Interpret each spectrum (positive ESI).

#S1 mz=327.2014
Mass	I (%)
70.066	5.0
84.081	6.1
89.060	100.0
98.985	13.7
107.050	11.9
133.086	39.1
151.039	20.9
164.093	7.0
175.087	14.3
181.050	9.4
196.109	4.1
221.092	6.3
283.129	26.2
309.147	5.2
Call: Best structure, with high confidence: heptaethylene glycol, OCCOCCOCCOCCOCCOCCOCCO (C14H30O8, [M+H]+). Class: Organooxygen compounds. Eluted at 9.5 min.
Peak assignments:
151.039 C8H7O3+
133.086 C6H13O3+ (*CCOCCOCCO)
107.050 C7H7O+
89.060 C4H9O2+ (*CCOCCO)
Candidates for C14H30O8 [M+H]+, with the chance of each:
heptaethylene glycol, OCCOCCOCCOCCOCCOCCOCCO (100%)
something else (0%)

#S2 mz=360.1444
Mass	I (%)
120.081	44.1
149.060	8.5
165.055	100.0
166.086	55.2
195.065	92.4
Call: C19H22NO6+; most likely C19H21NO6 as [M+H]+. No structure assigned. Eluted at 9.5 min.
Peak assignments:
195.065 C10H11O4+
166.086 C9H12NO2+
165.055 C9H9O3+
149.060 C9H9O2+
120.081 C8H10N+

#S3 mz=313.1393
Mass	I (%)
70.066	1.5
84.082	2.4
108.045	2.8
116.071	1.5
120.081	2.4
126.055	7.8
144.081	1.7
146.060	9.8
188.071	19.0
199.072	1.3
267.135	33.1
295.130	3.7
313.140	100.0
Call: C14H21N2O6+; most likely C14H20N2O6 as [M+H]+. No structure assigned. Eluted at 9.5 min.
Peak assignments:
313.140 C14H21N2O6+ precursor
295.130 C14H19N2O5+ (H2O lost)
267.135 C13H19N2O4+ (CH2O2 lost)
199.072 C8H11N2O4+
188.071 C11H10NO2+
146.060 C9H8NO+
144.081 C10H10N+
126.055 C6H8NO2+
120.081 C8H10N+
116.071 C5H10NO2+
108.045 C6H6NO+
84.082 C5H10N+
70.066 C4H8N+

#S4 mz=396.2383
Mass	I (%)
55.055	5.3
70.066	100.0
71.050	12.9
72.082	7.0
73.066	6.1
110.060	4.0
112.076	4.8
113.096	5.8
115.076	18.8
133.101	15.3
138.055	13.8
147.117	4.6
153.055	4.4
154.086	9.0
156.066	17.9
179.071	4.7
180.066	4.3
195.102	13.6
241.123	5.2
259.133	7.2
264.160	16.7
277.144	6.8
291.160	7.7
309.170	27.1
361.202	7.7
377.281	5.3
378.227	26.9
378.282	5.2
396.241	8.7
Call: Ion formula C21H34NO6+; adduct and structure open. Eluted at 9.5 min.
Peak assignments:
396.241 C21H34NO6+ precursor
378.227 C21H32NO5+ (H2O lost)
361.202 C21H29O5+ (H2O + NH3 lost)
309.170 C17H25O5+ (C4H9NO lost)
291.160 C17H23O4+
277.144 C16H21O4+
264.160 C15H22NO3+
195.102 C11H15O3+
180.066 C9H10NO3+
179.071 C10H11O3+
156.066 C7H10NO3+
154.086 C8H12NO2+
153.055 C8H9O3+
147.117 C11H15+
138.055 C7H8NO2+
133.101 C10H13+
115.076 C6H11O2+
113.096 C7H13O+
112.076 C6H10NO+
110.060 C6H8NO+
73.066 C4H9O+
72.082 C4H10N+
71.050 C4H7O+
70.066 C4H8N+
55.055 C4H7+

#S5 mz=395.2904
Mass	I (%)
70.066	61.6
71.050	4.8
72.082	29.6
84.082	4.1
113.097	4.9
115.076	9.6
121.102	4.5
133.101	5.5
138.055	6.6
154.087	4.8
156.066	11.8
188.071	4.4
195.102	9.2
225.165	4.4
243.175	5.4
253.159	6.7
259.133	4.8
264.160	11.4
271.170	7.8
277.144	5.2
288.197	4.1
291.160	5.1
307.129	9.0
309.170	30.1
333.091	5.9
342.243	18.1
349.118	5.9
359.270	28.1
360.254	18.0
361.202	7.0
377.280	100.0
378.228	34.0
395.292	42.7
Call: Ion formula C22H39N2O4+; adduct and structure open. Eluted at 9.5 min.
Peak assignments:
395.292 C22H39N2O4+ precursor
377.280 C22H37N2O3+ (H2O lost)
360.254 C22H34NO3+ (H2O + NH3 lost)
359.270 C22H35N2O2+ (2 H2O lost)
342.243 C22H32NO2+ (2 H2O + NH3 lost)
264.160 C15H22NO3+
195.102 C11H15O3+
188.071 C11H10NO2+
156.066 C7H10NO3+
154.087 C8H12NO2+
138.055 C7H8NO2+
133.101 C10H13+
121.102 C9H13+
115.076 C6H11O2+
113.097 C7H13O+
84.082 C5H10N+
72.082 C4H10N+
71.050 C4H7O+
70.066 C4H8N+
Candidates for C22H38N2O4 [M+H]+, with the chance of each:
CN(C)CCOC(=O)CC12CC3CC(C1)CC(CC(=O)OCCN(C)C)(C3)C2 (14%)
COCC(=O)NC1CCC2(C)CCC(C(C)C(=O)N3CCCC3)C(O)C2C1C (6%)
COCC(=O)NC1CC(C)(C)C2CC(C)(O)CCC12CCC(=O)N1CCCC1 (4%)
something else (76%)

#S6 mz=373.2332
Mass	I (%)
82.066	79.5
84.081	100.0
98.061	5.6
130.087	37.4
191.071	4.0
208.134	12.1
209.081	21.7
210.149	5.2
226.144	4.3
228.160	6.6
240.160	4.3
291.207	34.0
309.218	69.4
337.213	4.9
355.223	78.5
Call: C18H33N2O6+; most likely C18H32N2O6 as [M+H]+. No structure assigned. Class: Carboxylic acids and derivatives. Eluted at 9.5 min.
Peak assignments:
355.223 C18H31N2O5+ (H2O lost)
337.213 C18H29N2O4+ (2 H2O lost)
309.218 C17H29N2O3+ (CH2O2 + H2O lost)
291.207 C17H27N2O2+ (CH6O4 lost)
240.160 C13H22NO3+
228.160 C12H22NO3+
226.144 C12H20NO3+
210.149 C12H20NO2+
208.134 C12H18NO2+
191.071 C11H11O3+
130.087 C6H12NO2+
98.061 C5H8NO+
84.081 C5H10N+
82.066 C5H8N+

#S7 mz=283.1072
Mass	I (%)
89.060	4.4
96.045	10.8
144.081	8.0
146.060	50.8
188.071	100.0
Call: Ion formula C16H15N2O3+; adduct and structure open. Eluted at 9.5 min.
Peak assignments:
188.071 C11H10NO2+ (C5H5NO lost)
146.060 C9H8NO+
144.081 C10H10N+
96.045 C5H6NO+
Candidates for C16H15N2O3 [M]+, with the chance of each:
O=C(O)C(Cc1c[nH]c2ccccc12)[n+]1cccc(O)c1 (in silico) (23%)
something else (77%)

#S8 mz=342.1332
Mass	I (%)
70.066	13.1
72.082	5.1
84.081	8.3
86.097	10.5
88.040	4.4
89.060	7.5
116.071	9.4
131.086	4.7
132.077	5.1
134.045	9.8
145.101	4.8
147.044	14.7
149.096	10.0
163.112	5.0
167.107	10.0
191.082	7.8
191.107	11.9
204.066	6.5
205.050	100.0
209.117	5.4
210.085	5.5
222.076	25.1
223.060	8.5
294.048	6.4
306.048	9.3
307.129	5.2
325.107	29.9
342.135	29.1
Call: Best ion formula, uncertain: C19H20NO5+. Eluted at 9.5 min.
Peak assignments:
342.135 C19H20NO5+ precursor
325.107 C19H17O5+ (NH3 lost)
223.060 C11H11O5+
222.076 C11H12NO4+
205.050 C11H9O4+
204.066 C11H10NO3+
191.107 C12H15O2+
167.107 C10H15O2+
163.112 C11H15O+
149.096 C10H13O+
147.044 C9H7O2+
145.101 C11H13+
134.045 C4H8NO4+
131.086 C10H11+
116.071 C5H10NO2+
88.040 C3H6NO2+
86.097 C5H12N+
84.081 C5H10N+
72.082 C4H10N+
70.066 C4H8N+

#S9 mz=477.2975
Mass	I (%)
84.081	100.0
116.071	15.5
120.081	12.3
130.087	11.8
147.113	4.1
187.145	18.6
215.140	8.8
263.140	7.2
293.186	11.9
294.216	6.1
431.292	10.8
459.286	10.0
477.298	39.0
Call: Ion formula C26H41N2O6+; adduct and structure open. Eluted at 9.5 min.
Peak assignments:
477.298 C26H41N2O6+ precursor
459.286 C26H39N2O5+ (H2O lost)
431.292 C25H39N2O4+ (CH2O2 lost)
293.186 C16H25N2O3+
263.140 C14H19N2O3+
215.140 C10H19N2O3+
187.145 C9H19N2O2+
147.113 C6H15N2O2+
130.087 C6H12NO2+
120.081 C8H10N+
116.071 C5H10NO2+
84.081 C5H10N+
Candidates, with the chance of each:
CCCCCC(O)C=CC1=C(CC=CCCCC(=O)O)C(C)(O)N(CCCCC(N)C(=O)O)C1=O as [M+H-H2O]+ (8%)
CCCCCC(=O)C=CC1=C(CC=CCCCC(=O)O)C(C)N(CCCCC(N)C(=O)O)C1=O as [M+H]+ (in silico) (4%)
something else (88%)

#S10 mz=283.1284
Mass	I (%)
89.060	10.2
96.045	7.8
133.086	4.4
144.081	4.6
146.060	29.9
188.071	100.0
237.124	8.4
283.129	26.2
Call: Best ion formula, uncertain: C13H19N2O5+. Eluted at 9.6 min.
Peak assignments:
283.129 C13H19N2O5+ precursor
237.124 C12H17N2O3+ (CH2O2 lost)
188.071 C11H10NO2+ (C2H9NO3 lost)
146.060 C9H8NO+
144.081 C10H10N+
133.086 C6H13O3+
96.045 C5H6NO+
89.060 C4H9O2+

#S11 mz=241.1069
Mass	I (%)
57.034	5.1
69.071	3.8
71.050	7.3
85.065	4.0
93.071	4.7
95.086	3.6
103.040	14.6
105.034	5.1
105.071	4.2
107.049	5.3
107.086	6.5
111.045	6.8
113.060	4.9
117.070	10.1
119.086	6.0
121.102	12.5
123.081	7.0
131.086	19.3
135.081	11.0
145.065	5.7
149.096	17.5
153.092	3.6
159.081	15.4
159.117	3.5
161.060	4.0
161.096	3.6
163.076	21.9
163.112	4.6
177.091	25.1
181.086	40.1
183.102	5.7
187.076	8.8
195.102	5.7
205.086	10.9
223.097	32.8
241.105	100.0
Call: No confident match or formula. Eluted at 9.6 min.

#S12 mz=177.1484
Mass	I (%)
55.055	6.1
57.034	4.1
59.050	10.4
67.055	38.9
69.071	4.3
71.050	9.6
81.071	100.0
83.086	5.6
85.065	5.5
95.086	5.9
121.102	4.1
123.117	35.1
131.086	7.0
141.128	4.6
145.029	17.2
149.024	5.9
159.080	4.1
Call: C9H21O3+; most likely C9H20O3 as [M+H]+. No structure assigned. Eluted at 9.6 min.
Peak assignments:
141.128 C9H17O+ (2 H2O lost)
123.117 C9H15+ (3 H2O lost)
95.086 C7H11+ (C2H10O3 lost)
85.065 C5H9O+ (C4H12O2 lost)
83.086 C6H11+ (C3H10O3 lost)
81.071 C6H9+ (C3H12O3 lost)
71.050 C4H7O+
69.071 C5H9+
67.055 C5H7+
59.050 C3H7O+
57.034 C3H5O+
55.055 C4H7+
Candidates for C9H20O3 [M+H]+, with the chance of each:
nonane-3,5,7-triol, CCC(O)CC(O)CC(O)CC (5%)
nonane-2,4,6-triol, CCCC(O)CC(O)CC(C)O (4%)
nonane-1,7,8-triol, CC(O)C(O)CCCCCCO (3%)
something else (88%)

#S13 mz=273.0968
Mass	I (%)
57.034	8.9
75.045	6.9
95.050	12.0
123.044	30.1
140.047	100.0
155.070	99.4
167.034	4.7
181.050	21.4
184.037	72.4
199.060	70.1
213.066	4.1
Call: C12H17O7+; most likely C12H16O7 as [M+H]+. No structure assigned. Class: Benzene and substituted derivatives. Eluted at 9.6 min.
Peak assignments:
199.060 C9H11O5+ (C3H6O2 lost)
184.037 C8H8O5+•
181.050 C9H9O4+ (C3H8O3 lost)
167.034 C8H7O4+
155.070 C8H11O3+
140.047 C7H8O3+•
123.044 C7H7O2+
95.050 C6H7O+
75.045 C3H7O2+
57.034 C3H5O+
Candidates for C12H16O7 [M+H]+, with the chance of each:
COc1cc(C(=O)O)cc(OC)c1OCC(O)CO (in silico) (13%)
2,3-dihydroxypropyl 4-hydroxy-3,5-dimethoxybenzoate, COc1cc(C(=O)OCC(O)CO)cc(OC)c1O (10%)
COc1cc(C(=O)OC(CO)CO)cc(OC)c1O (10%)
COc1cc(C(=O)O)cc(OC)c1OC(CO)CO (in silico) (3%)
something else (64%)

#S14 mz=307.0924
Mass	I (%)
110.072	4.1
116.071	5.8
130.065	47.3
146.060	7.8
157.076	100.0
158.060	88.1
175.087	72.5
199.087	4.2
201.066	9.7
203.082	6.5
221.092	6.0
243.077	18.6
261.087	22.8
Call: C14H15N2O6+; most likely C14H14N2O6 as [M+H]+. No structure assigned. Eluted at 9.6 min.
Peak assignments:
261.087 C13H13N2O4+ (CH2O2 lost)
243.077 C13H11N2O3+ (CH2O2 + H2O lost)
221.092 C11H13N2O3+ (C3H2O3 lost)
203.082 C11H11N2O2+
201.066 C11H9N2O2+
199.087 C12H11N2O+
175.087 C10H11N2O+
158.060 C10H8NO+
157.076 C10H9N2+
146.060 C9H8NO+
130.065 C9H8N+
116.071 C5H10NO2+

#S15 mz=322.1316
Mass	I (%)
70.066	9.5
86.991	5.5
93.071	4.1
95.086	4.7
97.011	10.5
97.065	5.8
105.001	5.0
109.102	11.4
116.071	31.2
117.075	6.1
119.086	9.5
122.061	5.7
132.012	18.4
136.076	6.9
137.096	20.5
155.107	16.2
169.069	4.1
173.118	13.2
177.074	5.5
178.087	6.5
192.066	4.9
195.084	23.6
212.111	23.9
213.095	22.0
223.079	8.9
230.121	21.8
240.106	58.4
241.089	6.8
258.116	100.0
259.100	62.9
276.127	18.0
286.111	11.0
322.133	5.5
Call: C13H24NO6S+; most likely C13H23NO6S as [M+H]+. No structure assigned. Class: Carboxylic acids and derivatives. Eluted at 9.6 min.
Peak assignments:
322.133 C13H24NO6S+ precursor
286.111 C13H20NO4S+ (2 H2O lost)
276.127 C12H22NO4S+ (CH2O2 lost)
259.100 C12H19O4S+ (CH5NO2 lost)
258.116 C12H20NO3S+ (CH2O2 + H2O lost)
241.089 C12H17O3S+ (CH7NO3 lost)
240.106 C12H18NO2S+ (CH6O4 lost)
230.121 C11H20NO2S+ (C2H4O4 lost)
223.079 C12H15O2S+ (CH9NO4 lost)
213.095 C11H17O2S+
212.111 C11H18NOS+
195.084 C11H15OS+
192.066 C10H10NO3+
178.087 C10H12NO2+
177.074 C11H13S+
173.118 C9H17O3+
169.069 C9H13OS+
155.107 C9H15O2+
137.096 C9H13O+
136.076 C8H10NO+
132.012 C4H6NO2S+
122.061 C7H8NO+
119.086 C9H11+
116.071 C5H10NO2+
109.102 C8H13+
105.001 C3H5O2S+
97.065 C6H9O+
97.011 C5H5S+
95.086 C7H11+
93.071 C7H9+
86.991 C3H3OS+
70.066 C4H8N+

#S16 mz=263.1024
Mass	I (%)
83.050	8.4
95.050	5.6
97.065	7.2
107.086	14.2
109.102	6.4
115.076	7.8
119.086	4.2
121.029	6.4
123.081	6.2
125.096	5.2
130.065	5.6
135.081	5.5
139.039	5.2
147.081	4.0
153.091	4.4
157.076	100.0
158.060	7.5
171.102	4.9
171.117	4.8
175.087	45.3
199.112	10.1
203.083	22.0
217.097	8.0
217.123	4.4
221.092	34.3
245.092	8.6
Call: C13H15N2O4+; most likely C13H14N2O4 as [M+H]+. No structure assigned. Eluted at 9.7 min.
Peak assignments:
245.092 C13H13N2O3+ (H2O lost)
221.092 C11H13N2O3+ (C2H2O lost)
217.097 C12H13N2O2+ (CH2O2 lost)
203.083 C11H11N2O2+ (C2H4O2 lost)
175.087 C10H11N2O+ (C3H4O3 lost)
158.060 C10H8NO+
157.076 C10H9N2+
153.091 C9H13O2+
147.081 C10H11O+
139.039 C7H7O3+
135.081 C9H11O+
130.065 C9H8N+
123.081 C8H11O+
121.029 C7H5O2+
119.086 C9H11+
115.076 C6H11O2+
107.086 C8H11+
97.065 C6H9O+
95.050 C6H7O+
83.050 C5H7O+
Candidates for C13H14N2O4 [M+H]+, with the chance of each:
CC(=O)N1C(C(=O)O)CC2(O)c3ccccc3NC12 (22%)
2-acetamido-3-(2-oxo-1,3-dihydroindol-3-yl)propanoic acid, CC(=O)NC(CC1C(=O)Nc2ccccc21)C(=O)O (6%)
2-[acetyl(hydroxy)amino]-3-(1H-indol-3-yl)propanoic acid, CC(=O)N(O)C(Cc1c[nH]c2ccccc12)C(=O)O (3%)
something else (69%)

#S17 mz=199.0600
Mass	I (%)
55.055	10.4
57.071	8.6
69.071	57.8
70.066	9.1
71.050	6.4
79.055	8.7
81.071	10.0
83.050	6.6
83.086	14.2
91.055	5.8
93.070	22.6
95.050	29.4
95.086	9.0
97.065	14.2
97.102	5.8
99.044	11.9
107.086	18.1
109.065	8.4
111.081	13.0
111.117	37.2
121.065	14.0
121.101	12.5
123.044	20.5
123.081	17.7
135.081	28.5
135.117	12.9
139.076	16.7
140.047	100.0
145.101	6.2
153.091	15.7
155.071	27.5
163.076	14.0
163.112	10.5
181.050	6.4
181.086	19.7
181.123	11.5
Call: Ion formula C9H11O5+; adduct and structure open. May be an in-source fragment of S13. Eluted at 9.7 min.
Peak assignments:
181.050 C9H9O4+ (H2O lost)
155.071 C8H11O3+ (CO2 lost)
140.047 C7H8O3+•
123.044 C7H7O2+ (C2H4O3 lost)
121.065 C8H9O+ (CH2O4 lost)
111.081 C7H11O+ (C2O4 lost)
109.065 C7H9O+ (C2H2O4 lost)
99.044 C5H7O2+
97.065 C6H9O+
95.050 C6H7O+
93.070 C7H9+
91.055 C7H7+
83.086 C6H11+
83.050 C5H7O+
81.071 C6H9+
79.055 C6H7+
71.050 C4H7O+
69.071 C5H9+
55.055 C4H7+

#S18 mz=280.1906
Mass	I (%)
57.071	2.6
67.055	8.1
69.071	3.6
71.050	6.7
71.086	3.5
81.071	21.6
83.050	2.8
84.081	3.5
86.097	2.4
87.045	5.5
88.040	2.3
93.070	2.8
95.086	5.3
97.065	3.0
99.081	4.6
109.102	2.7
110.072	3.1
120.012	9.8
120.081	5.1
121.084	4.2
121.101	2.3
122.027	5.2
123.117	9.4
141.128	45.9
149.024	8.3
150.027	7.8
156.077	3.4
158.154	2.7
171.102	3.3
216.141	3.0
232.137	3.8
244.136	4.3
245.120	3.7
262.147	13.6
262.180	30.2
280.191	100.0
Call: Ion formula C16H26NO3+; adduct and structure open. Eluted at 9.7 min.
Peak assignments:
280.191 C16H26NO3+ precursor
262.180 C16H24NO2+ (H2O lost)
171.102 C9H15O3+
158.154 C9H20NO+
149.024 C8H5O3+
141.128 C9H17O+
123.117 C9H15+
121.101 C9H13+
120.081 C8H10N+
109.102 C8H13+
99.081 C6H11O+
97.065 C6H9O+
95.086 C7H11+
93.070 C7H9+
88.040 C3H6NO2+
87.045 C4H7O2+
86.097 C5H12N+
84.081 C5H10N+
83.050 C5H7O+
81.071 C6H9+
71.086 C5H11+
71.050 C4H7O+
69.071 C5H9+
67.055 C5H7+
57.071 C4H9+

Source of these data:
Organism: Mus musculus
Mass spectrometer: Q-Exactive
Study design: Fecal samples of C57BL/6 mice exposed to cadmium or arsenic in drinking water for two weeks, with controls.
Time: 2 weeks exposure
Method: nanoLC Q-Exactive positive DDA
Material: feces
Strain: C57BL/6
Medium: drinking water
Title: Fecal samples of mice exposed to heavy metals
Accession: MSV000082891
